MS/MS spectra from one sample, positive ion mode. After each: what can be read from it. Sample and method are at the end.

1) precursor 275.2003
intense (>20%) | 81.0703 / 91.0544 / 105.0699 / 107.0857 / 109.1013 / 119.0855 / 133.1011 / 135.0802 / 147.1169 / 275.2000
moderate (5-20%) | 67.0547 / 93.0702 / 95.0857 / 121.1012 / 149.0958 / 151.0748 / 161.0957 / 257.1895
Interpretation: Lipid FA 18:4;O (C18H28O3, [M+H-H2O]+), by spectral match. Class: fatty acid. It comes off at 3.7 min.
Assigned peaks: 67.0547 C5H7+; 81.0703 C6H9+ (loss of C12H18O2); 91.0544 C7H7+ (loss of C11H20O2); 93.0702 C7H9+ (loss of C11H18O2); 95.0857 C7H11+ (loss of C11H16O2); 105.0699 C8H9+ (loss of C10H18O2); 107.0857 C8H11+ (loss of C10H16O2); 109.1013 C8H13+ (loss of C10H14O2); 119.0855 C9H11+ (loss of C9H16O2); 135.0802 C9H11O+ (loss of C9H16O); 149.0958 C10H13O+ (loss of C8H14O); 257.1895 C18H25O+ (loss of H2O); 275.2000 C18H27O2+ precursor

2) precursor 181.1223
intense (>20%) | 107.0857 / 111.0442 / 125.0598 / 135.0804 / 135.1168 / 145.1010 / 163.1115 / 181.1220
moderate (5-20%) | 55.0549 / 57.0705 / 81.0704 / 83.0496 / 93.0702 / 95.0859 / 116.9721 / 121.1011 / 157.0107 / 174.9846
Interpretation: Best formula C11H16O2 as [M+H]+; not identified further. It comes off at 3.9 min.
Assigned peaks: 55.0549 C4H7+ (loss of C7H10O2); 57.0705 C4H9+ (loss of C7H8O2); 81.0704 C6H9+ (loss of C5H8O2); 83.0496 C5H7O+ (loss of C6H10O); 93.0702 C7H9+ (loss of C4H8O2); 95.0859 C7H11+ (loss of C4H6O2); 107.0857 C8H11+ (loss of C3H6O2); 111.0442 C6H7O2+ (loss of C5H10); 125.0598 C7H9O2+ (loss of C4H8); 135.0804 C9H11O+ (loss of C2H6O); 145.1010 C11H13+ (loss of 2 H2O); 163.1115 C11H15O+ (loss of H2O); 181.1220 C11H17O2+ precursor

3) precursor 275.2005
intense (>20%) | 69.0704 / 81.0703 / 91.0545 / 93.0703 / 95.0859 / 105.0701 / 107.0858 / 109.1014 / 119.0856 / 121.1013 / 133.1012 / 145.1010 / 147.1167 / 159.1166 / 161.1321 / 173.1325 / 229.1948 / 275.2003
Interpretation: Lipid FA 18:4;O (C18H28O3, [M+H-H2O]+), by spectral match. Belongs to fatty acid. It comes off at 3.9 min.
Assigned peaks: 69.0704 C5H9+; 81.0703 C6H9+ (loss of C12H18O2); 91.0545 C7H7+ (loss of C11H20O2); 93.0703 C7H9+ (loss of C11H18O2); 95.0859 C7H11+ (loss of C11H16O2); 105.0701 C8H9+ (loss of C10H18O2); 107.0858 C8H11+ (loss of C10H16O2); 109.1014 C8H13+ (loss of C10H14O2); 119.0856 C9H11+ (loss of C9H16O2); 145.1010 C11H13+ (loss of C7H14O2); 159.1166 C12H15+ (loss of C6H12O2); 161.1321 C12H17+ (loss of C6H10O2); 173.1325 C13H17+ (loss of C5H10O2); 229.1948 C17H25+ (loss of CH2O2); 275.2003 C18H27O2+ precursor

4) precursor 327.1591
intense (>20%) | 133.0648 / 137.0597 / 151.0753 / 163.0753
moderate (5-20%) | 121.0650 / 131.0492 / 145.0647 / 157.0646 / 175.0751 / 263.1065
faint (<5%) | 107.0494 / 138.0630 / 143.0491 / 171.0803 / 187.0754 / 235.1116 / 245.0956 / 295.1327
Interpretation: Neutral formula C20H26O6 ([M+H-2H2O]+); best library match Secoisolariciresinol, SMILES COc1cc(CC(CO)C(CO)Cc2ccc(O)c(OC)c2)ccc1O. Belongs to Lignans, neolignans and related compounds > Dibenzylbutane lignans. It comes off at 3.9 min.
Assigned peaks: 107.0494 C7H7O+ hydroxybenzyl; 121.0650 C8H9O+; 131.0492 C9H7O+ (loss of C11H16O3); 133.0648 C9H9O+ (loss of C11H14O3); 137.0597 C8H9O2+ (piece *Cc1ccc(O)c(OC)c1); 143.0491 C10H7O+ (loss of C10H16O3); 145.0647 C10H9O+ (loss of C10H14O3); 151.0753 C9H11O2+ (loss of C11H12O2); 157.0646 C11H9O+ (loss of C9H14O3); 163.0753 C10H11O2+ (loss of C10H12O2); 171.0803 C12H11O+ (loss of C8H12O3); 175.0751 C11H11O2+ (loss of C9H12O2); 187.0754 C12H11O2+ (loss of C8H12O2); 235.1116 C17H15O+ (loss of C3H8O3); 245.0956 C18H13O+ (loss of C2H10O3); 263.1065 C18H15O2+ (loss of C2H8O2); 295.1327 C19H19O3+ (loss of CH4O)

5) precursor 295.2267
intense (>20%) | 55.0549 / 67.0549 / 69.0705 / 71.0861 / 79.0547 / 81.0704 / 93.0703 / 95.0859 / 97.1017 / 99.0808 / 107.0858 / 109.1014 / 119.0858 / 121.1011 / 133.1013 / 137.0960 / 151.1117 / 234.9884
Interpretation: C18H30O3, seen as [M+H]+: FA 18:3;O. (fatty acid). It comes off at 4.2 min.
Assigned peaks: 55.0549 C4H7+; 67.0549 C5H7+; 69.0705 C5H9+; 71.0861 C5H11+; 79.0547 C6H7+; 81.0704 C6H9+; 93.0703 C7H9+; 95.0859 C7H11+; 97.1017 C7H13+ (loss of C11H18O3); 99.0808 C6H11O+ (loss of C12H20O2); 107.0858 C8H11+ (loss of C10H20O3); 109.1014 C8H13+ (loss of C10H18O3); 119.0858 C9H11+ (loss of C9H20O3); 137.0960 C9H13O+ (loss of C9H18O2); 151.1117 C10H15O+ (loss of C8H16O2)

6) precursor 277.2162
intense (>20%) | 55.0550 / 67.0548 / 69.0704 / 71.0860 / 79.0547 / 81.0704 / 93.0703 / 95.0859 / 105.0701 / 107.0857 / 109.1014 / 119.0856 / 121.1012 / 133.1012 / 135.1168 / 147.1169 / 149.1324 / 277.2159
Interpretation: [M+H]+ of FA 18:4, C18H28O2; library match, given at the level the spectrum supports. Double-bond position and branching are not determined. Belongs to fatty acid. It comes off at 4.2 min.
Assigned peaks: 55.0550 C4H7+; 67.0548 C5H7+; 69.0704 C5H9+; 71.0860 C5H11+; 79.0547 C6H7+ (loss of C12H22O2); 81.0704 C6H9+ (loss of C12H20O2); 93.0703 C7H9+ (loss of C11H20O2); 95.0859 C7H11+ (loss of C11H18O2); 105.0701 C8H9+ (loss of C10H20O2); 107.0857 C8H11+ (loss of C10H18O2); 109.1014 C8H13+ (loss of C10H16O2); 119.0856 C9H11+ (loss of C9H18O2); 149.1324 C11H17+ (loss of C7H12O2); 277.2159 C18H29O2+ precursor

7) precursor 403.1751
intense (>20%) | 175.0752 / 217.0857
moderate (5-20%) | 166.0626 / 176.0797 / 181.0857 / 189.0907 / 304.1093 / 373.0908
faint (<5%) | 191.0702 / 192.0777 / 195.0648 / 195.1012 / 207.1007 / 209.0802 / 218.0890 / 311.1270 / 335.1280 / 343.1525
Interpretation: No confident match or formula. It comes off at 4.2 min.

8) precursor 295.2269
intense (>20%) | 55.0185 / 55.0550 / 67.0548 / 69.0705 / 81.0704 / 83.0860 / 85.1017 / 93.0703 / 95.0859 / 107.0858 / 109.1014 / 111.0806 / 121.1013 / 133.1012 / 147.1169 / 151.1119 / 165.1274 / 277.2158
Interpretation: Lipid FA 18:3;O (C18H30O3, [M+H]+), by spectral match. (fatty acid). It comes off at 4.2 min.
Assigned peaks: 55.0550 C4H7+; 67.0548 C5H7+; 69.0705 C5H9+; 81.0704 C6H9+; 83.0860 C6H11+; 85.1017 C6H13+; 93.0703 C7H9+; 95.0859 C7H11+; 107.0858 C8H11+ (loss of C10H20O3); 109.1014 C8H13+ (loss of C10H18O3); 151.1119 C10H15O+ (loss of C8H16O2); 165.1274 C11H17O+ (loss of C7H14O2); 277.2158 C18H29O2+ (loss of H2O)

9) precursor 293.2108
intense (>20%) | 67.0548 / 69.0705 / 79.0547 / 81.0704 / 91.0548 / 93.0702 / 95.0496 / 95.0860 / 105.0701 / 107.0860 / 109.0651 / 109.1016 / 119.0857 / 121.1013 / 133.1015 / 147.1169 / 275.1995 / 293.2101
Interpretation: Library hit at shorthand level: FA 18:3;O2 | C18H30O4 | [M+H-H2O]+. (fatty acid). It comes off at 4.2 min.
Assigned peaks: 67.0548 C5H7+; 69.0705 C5H9+; 79.0547 C6H7+; 81.0704 C6H9+; 91.0548 C7H7+; 93.0702 C7H9+; 95.0496 C6H7O+ (loss of C12H22O2); 95.0860 C7H11+ (loss of C11H18O3); 105.0701 C8H9+ (loss of C10H20O3); 107.0860 C8H11+ (loss of C10H18O3); 109.0651 C7H9O+ (loss of C11H20O2); 109.1016 C8H13+ (loss of C10H16O3); 119.0857 C9H11+ (loss of C9H18O3); 293.2101 C18H29O3+ precursor

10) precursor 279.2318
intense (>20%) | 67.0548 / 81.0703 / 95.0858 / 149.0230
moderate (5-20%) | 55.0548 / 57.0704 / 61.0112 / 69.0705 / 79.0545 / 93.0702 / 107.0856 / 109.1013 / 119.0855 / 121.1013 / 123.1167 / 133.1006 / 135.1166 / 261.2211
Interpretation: Lipid FA 18:2;O (C18H32O3, [M+H-H2O]+), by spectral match. Belongs to fatty acid. It comes off at 4.5 min.
Assigned peaks: 55.0548 C4H7+; 57.0704 C4H9+; 67.0548 C5H7+; 69.0705 C5H9+; 79.0545 C6H7+; 81.0703 C6H9+ (loss of C12H22O2); 93.0702 C7H9+ (loss of C11H22O2); 95.0858 C7H11+ (loss of C11H20O2); 107.0856 C8H11+ (loss of C10H20O2); 109.1013 C8H13+ (loss of C10H18O2); 119.0855 C9H11+ (loss of C9H20O2); 261.2211 C18H29O+ (loss of H2O)

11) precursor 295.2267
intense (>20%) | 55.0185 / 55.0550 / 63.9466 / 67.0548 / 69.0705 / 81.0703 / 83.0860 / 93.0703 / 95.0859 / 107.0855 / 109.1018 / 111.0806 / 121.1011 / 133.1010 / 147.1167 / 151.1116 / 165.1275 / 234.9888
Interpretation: Formula only (level 4): C18H30O3, [M+H]+. It comes off at 4.5 min.
Assigned peaks: 55.0185 C3H3O+; 55.0550 C4H7+; 67.0548 C5H7+; 69.0705 C5H9+; 81.0703 C6H9+; 83.0860 C6H11+; 93.0703 C7H9+; 95.0859 C7H11+; 107.0855 C8H11+ (loss of C10H20O3); 109.1018 C8H13+ (loss of C10H18O3); 111.0806 C7H11O+ (loss of C11H20O2); 151.1116 C10H15O+ (loss of C8H16O2); 165.1275 C11H17O+ (loss of C7H14O2)

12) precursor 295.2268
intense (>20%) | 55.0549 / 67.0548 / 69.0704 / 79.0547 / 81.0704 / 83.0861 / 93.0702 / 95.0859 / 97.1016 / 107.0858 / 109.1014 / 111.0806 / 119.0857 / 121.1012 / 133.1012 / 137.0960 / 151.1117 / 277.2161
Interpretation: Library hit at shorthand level: FA 18:3;O | C18H30O3 | [M+H]+. Compound class: fatty acid. It comes off at 4.5 min.
Assigned peaks: 55.0549 C4H7+; 67.0548 C5H7+; 69.0704 C5H9+; 79.0547 C6H7+; 81.0704 C6H9+; 83.0861 C6H11+; 93.0702 C7H9+; 95.0859 C7H11+; 97.1016 C7H13+ (loss of C11H18O3); 107.0858 C8H11+ (loss of C10H20O3); 109.1014 C8H13+ (loss of C10H18O3); 119.0857 C9H11+ (loss of C9H20O3); 137.0960 C9H13O+ (loss of C9H18O2); 151.1117 C10H15O+ (loss of C8H16O2); 277.2161 C18H29O2+ (loss of H2O)

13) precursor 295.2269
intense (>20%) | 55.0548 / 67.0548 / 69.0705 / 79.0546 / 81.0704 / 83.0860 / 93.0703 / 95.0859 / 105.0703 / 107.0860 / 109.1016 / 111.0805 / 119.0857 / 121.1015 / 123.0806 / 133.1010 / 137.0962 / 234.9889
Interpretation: Tentative: FA 18:3;O (C18H30O3, [M+H]+). Belongs to fatty acid. It comes off at 4.6 min.
Assigned peaks: 55.0548 C4H7+; 67.0548 C5H7+; 69.0705 C5H9+; 79.0546 C6H7+; 81.0704 C6H9+; 83.0860 C6H11+; 93.0703 C7H9+; 95.0859 C7H11+; 105.0703 C8H9+ (loss of C10H22O3); 107.0860 C8H11+ (loss of C10H20O3); 109.1016 C8H13+ (loss of C10H18O3); 119.0857 C9H11+ (loss of C9H20O3); 123.0806 C8H11O+ (loss of C10H20O2); 137.0962 C9H13O+ (loss of C9H18O2)

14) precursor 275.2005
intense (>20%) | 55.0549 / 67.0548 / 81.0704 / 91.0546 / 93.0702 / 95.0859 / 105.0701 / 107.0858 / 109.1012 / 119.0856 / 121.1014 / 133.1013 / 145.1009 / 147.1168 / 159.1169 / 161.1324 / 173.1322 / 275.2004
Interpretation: FA 18:4;O, C18H28O3, [M+H-H2O]+ (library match). Class: fatty acid. It comes off at 4.6 min.
Assigned peaks: 55.0549 C4H7+; 67.0548 C5H7+; 81.0704 C6H9+ (loss of C12H18O2); 91.0546 C7H7+ (loss of C11H20O2); 93.0702 C7H9+ (loss of C11H18O2); 95.0859 C7H11+ (loss of C11H16O2); 105.0701 C8H9+ (loss of C10H18O2); 107.0858 C8H11+ (loss of C10H16O2); 109.1012 C8H13+ (loss of C10H14O2); 119.0856 C9H11+ (loss of C9H16O2); 145.1009 C11H13+ (loss of C7H14O2); 159.1169 C12H15+ (loss of C6H12O2); 161.1324 C12H17+ (loss of C6H10O2); 173.1322 C13H17+ (loss of C5H10O2); 275.2004 C18H27O2+ precursor

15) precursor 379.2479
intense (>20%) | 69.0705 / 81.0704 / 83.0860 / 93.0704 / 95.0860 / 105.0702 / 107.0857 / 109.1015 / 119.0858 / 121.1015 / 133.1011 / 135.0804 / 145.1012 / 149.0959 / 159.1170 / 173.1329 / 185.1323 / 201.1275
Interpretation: Level 3: C22H34O5 | [M+H]+ | CC(=O)OC1C(=O)C(C)=C(CCC(C)CC(=O)O)C2(C)CCCC(C)(C)C12 or isomer The isomer 5-[5-(acetyloxymethyl)-1,2,4a-trimethyl-7-oxo-3,4,8,8a-tetrahydro-2H-naphthalen-1-yl]-3-methylpentanoic acid (CC(=O)OCC1=CC(=O)CC2C1(C)CCC(C)C2(C)CCC(C)CC(=O)O) fits about as well. Class: Prenol lipids. It comes off at 4.6 min.
Assigned peaks: 69.0705 C5H9+; 81.0704 C6H9+; 83.0860 C6H11+; 93.0704 C7H9+; 95.0860 C7H11+; 105.0702 C8H9+; 107.0857 C8H11+; 109.1015 C8H13+; 119.0858 C9H11+; 135.0804 C9H11O+; 145.1012 C11H13+; 149.0959 C10H13O+; 159.1170 C12H15+; 185.1323 C14H17+ (loss of C8H18O5)

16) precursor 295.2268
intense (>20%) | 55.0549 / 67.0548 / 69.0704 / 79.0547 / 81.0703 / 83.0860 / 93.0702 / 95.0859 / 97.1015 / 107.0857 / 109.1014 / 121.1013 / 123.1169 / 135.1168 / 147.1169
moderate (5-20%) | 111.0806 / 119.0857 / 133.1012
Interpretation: Tentative: FA 18:3;O (C18H30O3, [M+H]+). Belongs to fatty acid. It comes off at 4.7 min.
Assigned peaks: 55.0549 C4H7+; 67.0548 C5H7+; 69.0704 C5H9+; 79.0547 C6H7+; 81.0703 C6H9+; 83.0860 C6H11+; 93.0702 C7H9+; 95.0859 C7H11+; 97.1015 C7H13+ (loss of C11H18O3); 107.0857 C8H11+ (loss of C10H20O3); 109.1014 C8H13+ (loss of C10H18O3); 119.0857 C9H11+ (loss of C9H20O3)

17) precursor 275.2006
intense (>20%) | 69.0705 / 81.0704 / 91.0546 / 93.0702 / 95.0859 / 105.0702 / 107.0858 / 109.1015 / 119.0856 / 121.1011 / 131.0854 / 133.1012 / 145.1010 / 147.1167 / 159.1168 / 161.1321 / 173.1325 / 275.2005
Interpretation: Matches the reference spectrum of FA 18:4;O: C18H28O3, ion [M+H-H2O]+. (fatty acid). It comes off at 4.7 min.
Assigned peaks: 69.0705 C5H9+; 81.0704 C6H9+ (loss of C12H18O2); 91.0546 C7H7+ (loss of C11H20O2); 93.0702 C7H9+ (loss of C11H18O2); 95.0859 C7H11+ (loss of C11H16O2); 105.0702 C8H9+ (loss of C10H18O2); 107.0858 C8H11+ (loss of C10H16O2); 109.1015 C8H13+ (loss of C10H14O2); 119.0856 C9H11+ (loss of C9H16O2); 131.0854 C10H11+ (loss of C8H16O2); 145.1010 C11H13+ (loss of C7H14O2); 159.1168 C12H15+ (loss of C6H12O2); 161.1321 C12H17+ (loss of C6H10O2); 173.1325 C13H17+ (loss of C5H10O2); 275.2005 C18H27O2+ precursor

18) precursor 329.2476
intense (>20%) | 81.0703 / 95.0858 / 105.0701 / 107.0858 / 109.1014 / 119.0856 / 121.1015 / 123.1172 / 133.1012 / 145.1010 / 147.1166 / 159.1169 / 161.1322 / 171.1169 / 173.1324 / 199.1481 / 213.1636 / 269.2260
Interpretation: C22H32O2, [M+H]+: FA 22:6 or an isomer (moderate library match). The chain is known only by its carbons and double bonds. Compound class: fatty acid. It comes off at 4.7 min.
Assigned peaks: 81.0703 C6H9+; 95.0858 C7H11+; 105.0701 C8H9+; 107.0858 C8H11+; 109.1014 C8H13+; 119.0856 C9H11+; 145.1010 C11H13+ (loss of C11H20O2); 159.1169 C12H15+ (loss of C10H18O2); 161.1322 C12H17+ (loss of C10H16O2); 171.1169 C13H15+ (loss of C9H18O2); 173.1324 C13H17+ (loss of C9H16O2); 199.1481 C15H19+ (loss of C7H14O2); 269.2260 C20H29+ (loss of C2H4O2)

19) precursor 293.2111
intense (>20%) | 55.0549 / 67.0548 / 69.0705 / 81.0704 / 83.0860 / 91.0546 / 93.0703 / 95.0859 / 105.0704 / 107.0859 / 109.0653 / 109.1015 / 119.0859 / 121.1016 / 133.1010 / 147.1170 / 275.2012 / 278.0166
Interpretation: [M+H-2H2O]+ of FA 18:2;O3, C18H32O5; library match, given at the level the spectrum supports. Compound class: fatty acid. It comes off at 4.8 min.
Assigned peaks: 55.0549 C4H7+; 67.0548 C5H7+; 69.0705 C5H9+; 81.0704 C6H9+; 83.0860 C6H11+; 91.0546 C7H7+; 93.0703 C7H9+; 95.0859 C7H11+ (loss of C11H18O3); 105.0704 C8H9+ (loss of C10H20O3); 107.0859 C8H11+ (loss of C10H18O3); 109.0653 C7H9O+ (loss of C11H20O2); 109.1015 C8H13+ (loss of C10H16O3); 119.0859 C9H11+ (loss of C9H18O3); 275.2012 C18H27O2+ (loss of H2O)

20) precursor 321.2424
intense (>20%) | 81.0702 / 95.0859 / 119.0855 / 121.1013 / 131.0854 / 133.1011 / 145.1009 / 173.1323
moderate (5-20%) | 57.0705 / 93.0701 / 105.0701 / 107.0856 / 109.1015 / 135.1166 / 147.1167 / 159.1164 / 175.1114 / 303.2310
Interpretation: C20H32O3, [M+H]+: Grindelic acid or an isomer (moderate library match). CC1=CCC2C(C)(C)CCCC2(C)C12CCC(C)(CC(=O)O)O2 The spectrum does not separate it from CC1=CCC(C(C)(C)O)CCC(C)=CCCC(C(=O)O)=CCC1. Belongs to Prenol lipids. It comes off at 4.8 min.
Assigned peaks: 57.0705 C4H9+; 81.0702 C6H9+; 93.0701 C7H9+; 95.0859 C7H11+; 105.0701 C8H9+; 107.0856 C8H11+; 109.1015 C8H13+; 119.0855 C9H11+; 131.0854 C10H11+ (loss of C10H22O3); 145.1009 C11H13+ (loss of C9H20O3); 159.1164 C12H15+ (loss of C8H18O3); 173.1323 C13H17+ (loss of C7H16O3)

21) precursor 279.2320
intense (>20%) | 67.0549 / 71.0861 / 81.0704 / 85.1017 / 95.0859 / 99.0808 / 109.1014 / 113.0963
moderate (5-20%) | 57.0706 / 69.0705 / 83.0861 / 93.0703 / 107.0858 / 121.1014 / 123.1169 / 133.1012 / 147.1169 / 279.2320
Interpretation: FA 18:2;O, C18H32O3, [M+H-H2O]+ (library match). Class: fatty acid. It comes off at 4.8 min.
Assigned peaks: 57.0706 C4H9+; 67.0549 C5H7+; 69.0705 C5H9+; 71.0861 C5H11+; 81.0704 C6H9+ (loss of C12H22O2); 83.0861 C6H11+ (loss of C12H20O2); 85.1017 C6H13+ (loss of C12H18O2); 93.0703 C7H9+ (loss of C11H22O2); 95.0859 C7H11+ (loss of C11H20O2); 99.0808 C6H11O+ (loss of C12H20O); 107.0858 C8H11+ (loss of C10H20O2); 109.1014 C8H13+ (loss of C10H18O2); 113.0963 C7H13O+ (loss of C11H18O); 279.2320 C18H31O2+ precursor

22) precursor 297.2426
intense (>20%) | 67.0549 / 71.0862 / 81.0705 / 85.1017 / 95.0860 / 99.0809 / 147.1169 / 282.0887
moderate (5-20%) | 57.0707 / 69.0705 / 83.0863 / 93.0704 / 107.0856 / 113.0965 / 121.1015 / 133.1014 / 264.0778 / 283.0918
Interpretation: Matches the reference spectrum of FA 18:1;O2: C18H34O4, ion [M+H-H2O]+. Compound class: fatty acid. It comes off at 4.9 min.
Assigned peaks: 57.0707 C4H9+; 67.0549 C5H7+; 69.0705 C5H9+; 71.0862 C5H11+; 81.0705 C6H9+; 83.0863 C6H11+; 85.1017 C6H13+; 93.0704 C7H9+; 95.0860 C7H11+; 99.0809 C6H11O+ (loss of C12H22O2); 107.0856 C8H11+ (loss of C10H22O3); 113.0965 C7H13O+ (loss of C11H20O2)

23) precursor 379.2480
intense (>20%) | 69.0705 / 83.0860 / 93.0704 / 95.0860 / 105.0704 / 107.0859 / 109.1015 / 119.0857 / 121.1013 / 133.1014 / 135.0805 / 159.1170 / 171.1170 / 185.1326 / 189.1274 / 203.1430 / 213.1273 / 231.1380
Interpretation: [M+H]+ of C22H34O5. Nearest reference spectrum 5-[5-(acetyloxymethyl)-1,2,4a-trimethyl-7-oxo-3,4,8,8a-tetrahydro-2H-naphthalen-1-yl]-3-methylpentanoic acid, CC(=O)OCC1=CC(=O)CC2C1(C)CCC(C)C2(C)CCC(C)CC(=O)O; the fit is partial, so an isomer is as likely. Class: Prenol lipids. It comes off at 4.9 min.
Assigned peaks: 69.0705 C5H9+; 83.0860 C6H11+; 93.0704 C7H9+; 95.0860 C7H11+; 105.0704 C8H9+; 107.0859 C8H11+; 109.1015 C8H13+; 119.0857 C9H11+; 135.0805 C9H11O+; 159.1170 C12H15+; 171.1170 C13H15+; 185.1326 C14H17+ (loss of C8H18O5); 189.1274 C13H17O+ (loss of C9H18O4); 203.1430 C14H19O+ (loss of C8H16O4)

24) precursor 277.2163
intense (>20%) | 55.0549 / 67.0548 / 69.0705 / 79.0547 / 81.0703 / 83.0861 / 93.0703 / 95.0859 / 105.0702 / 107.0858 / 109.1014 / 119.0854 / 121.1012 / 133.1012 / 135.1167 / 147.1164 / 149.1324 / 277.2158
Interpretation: [M+H-H2O]+ of FA 18:3;O, C18H30O3; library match, given at the level the spectrum supports. Class: fatty acid. It comes off at 4.9 min.
Assigned peaks: 55.0549 C4H7+; 67.0548 C5H7+; 69.0705 C5H9+; 79.0547 C6H7+ (loss of C12H22O2); 81.0703 C6H9+ (loss of C12H20O2); 83.0861 C6H11+ (loss of C12H18O2); 93.0703 C7H9+ (loss of C11H20O2); 95.0859 C7H11+ (loss of C11H18O2); 105.0702 C8H9+ (loss of C10H20O2); 107.0858 C8H11+ (loss of C10H18O2); 109.1014 C8H13+ (loss of C10H16O2); 119.0854 C9H11+ (loss of C9H18O2); 149.1324 C11H17+ (loss of C7H12O2); 277.2158 C18H29O2+ precursor

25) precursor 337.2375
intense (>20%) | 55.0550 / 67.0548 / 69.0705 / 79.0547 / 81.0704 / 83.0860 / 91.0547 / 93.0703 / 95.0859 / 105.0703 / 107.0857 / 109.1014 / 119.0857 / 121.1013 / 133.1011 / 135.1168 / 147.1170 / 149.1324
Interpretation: Level 2: Prostaglandin H1 | C20H34O5 | [M+H-H2O]+ | CCCCCC(O)C=CC1C2CC(OO2)C1CCCCCCC(=O)O. Class: Lipids and lipid-like molecules > Fatty Acyls. It comes off at 5.0 min.
Assigned peaks: 55.0550 C4H7+; 67.0548 C5H7+; 69.0705 C5H9+; 79.0547 C6H7+; 81.0704 C6H9+; 83.0860 C6H11+; 91.0547 C7H7+; 93.0703 C7H9+; 95.0859 C7H11+; 105.0703 C8H9+; 107.0857 C8H11+; 109.1014 C8H13+; 119.0857 C9H11+; 149.1324 C11H17+ (loss of C9H16O4)

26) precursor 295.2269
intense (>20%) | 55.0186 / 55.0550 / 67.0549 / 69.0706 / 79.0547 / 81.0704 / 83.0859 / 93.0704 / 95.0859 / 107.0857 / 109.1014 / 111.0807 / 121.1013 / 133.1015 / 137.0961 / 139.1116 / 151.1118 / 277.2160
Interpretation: [M+H]+ of FA 18:3;O, C18H30O3; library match, given at the level the spectrum supports. Class: fatty acid. It comes off at 5.1 min.
Assigned peaks: 55.0550 C4H7+; 67.0549 C5H7+; 69.0706 C5H9+; 79.0547 C6H7+; 81.0704 C6H9+; 83.0859 C6H11+; 93.0704 C7H9+; 95.0859 C7H11+; 107.0857 C8H11+ (loss of C10H20O3); 109.1014 C8H13+ (loss of C10H18O3); 137.0961 C9H13O+ (loss of C9H18O2); 151.1118 C10H15O+ (loss of C8H16O2); 277.2160 C18H29O2+ (loss of H2O)

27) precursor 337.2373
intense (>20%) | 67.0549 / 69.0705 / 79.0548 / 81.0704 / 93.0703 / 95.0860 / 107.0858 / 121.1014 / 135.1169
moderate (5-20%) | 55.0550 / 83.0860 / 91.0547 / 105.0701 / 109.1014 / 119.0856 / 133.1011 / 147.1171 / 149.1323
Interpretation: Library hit: Prostaglandin H1; C20H34O5; [M+H-H2O]+; CCCCCC(O)C=CC1C2CC(OO2)C1CCCCCCC(=O)O. Belongs to Lipids and lipid-like molecules > Fatty Acyls. It comes off at 5.1 min.
Assigned peaks: 55.0550 C4H7+; 67.0549 C5H7+; 69.0705 C5H9+; 79.0548 C6H7+; 81.0704 C6H9+; 83.0860 C6H11+; 91.0547 C7H7+; 93.0703 C7H9+; 95.0860 C7H11+; 105.0701 C8H9+; 107.0858 C8H11+; 109.1014 C8H13+; 119.0856 C9H11+; 149.1323 C11H17+ (loss of C9H16O4)

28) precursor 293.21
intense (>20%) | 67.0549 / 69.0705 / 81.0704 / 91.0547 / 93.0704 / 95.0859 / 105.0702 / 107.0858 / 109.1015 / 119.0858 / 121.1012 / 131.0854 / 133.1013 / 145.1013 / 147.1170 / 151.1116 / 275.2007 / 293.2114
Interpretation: C18H32O5, seen as [M+H-2H2O]+: FA 18:2;O3. Only the carbons, unsaturation and extra oxygens of the chain are known. (fatty acid). It comes off at 5.1 min.
Assigned peaks: 67.0549 C5H7+; 69.0705 C5H9+; 81.0704 C6H9+; 91.0547 C7H7+; 93.0704 C7H9+; 95.0859 C7H11+ (loss of C11H18O3); 105.0702 C8H9+ (loss of C10H20O3); 107.0858 C8H11+ (loss of C10H18O3); 109.1015 C8H13+ (loss of C10H16O3); 119.0858 C9H11+ (loss of C9H18O3); 131.0854 C10H11+ (loss of C8H18O3); 145.1013 C11H13+ (loss of C7H16O3); 151.1116 C10H15O+ (loss of C8H14O2); 275.2007 C18H27O2+ (loss of H2O); 293.2114 C18H29O3+ precursor

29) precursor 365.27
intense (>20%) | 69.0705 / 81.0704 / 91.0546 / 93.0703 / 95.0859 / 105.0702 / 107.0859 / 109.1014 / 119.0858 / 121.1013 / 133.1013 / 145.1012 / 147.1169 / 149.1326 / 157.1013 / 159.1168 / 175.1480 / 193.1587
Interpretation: Formula C22H36O4, ion [M+H]+. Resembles [12-hydroxy-6-(hydroxymethyl)-10-methyl-2-(4-methylpent-3-enyl)dodeca-2,6,10-trienyl] acetate (CC(=O)OCC(=CCCC(=CCCC(C)=CCO)CO)CCC=C(C)C) but not peak for peak; possibly an isomer. It comes off at 5.2 min.
Assigned peaks: 69.0705 C5H9+; 81.0704 C6H9+; 91.0546 C7H7+; 93.0703 C7H9+; 95.0859 C7H11+; 105.0702 C8H9+; 107.0859 C8H11+; 109.1014 C8H13+; 119.0858 C9H11+; 145.1012 C11H13+; 157.1013 C12H13+; 159.1168 C12H15+

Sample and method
Source: Euphorbiaceae
MS platform: Q-Exactive Plus
Preparation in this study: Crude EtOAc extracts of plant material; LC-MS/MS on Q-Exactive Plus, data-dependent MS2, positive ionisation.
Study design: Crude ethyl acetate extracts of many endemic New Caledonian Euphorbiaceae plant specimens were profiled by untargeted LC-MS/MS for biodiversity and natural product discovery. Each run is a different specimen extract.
Extract: ethyl acetate
Material: plant crude extract
Method: Q-Exactive Plus, ddMS2, positive mode
Setting: New Caledonia
Title: New Caledonian Euphorbiaceae part2
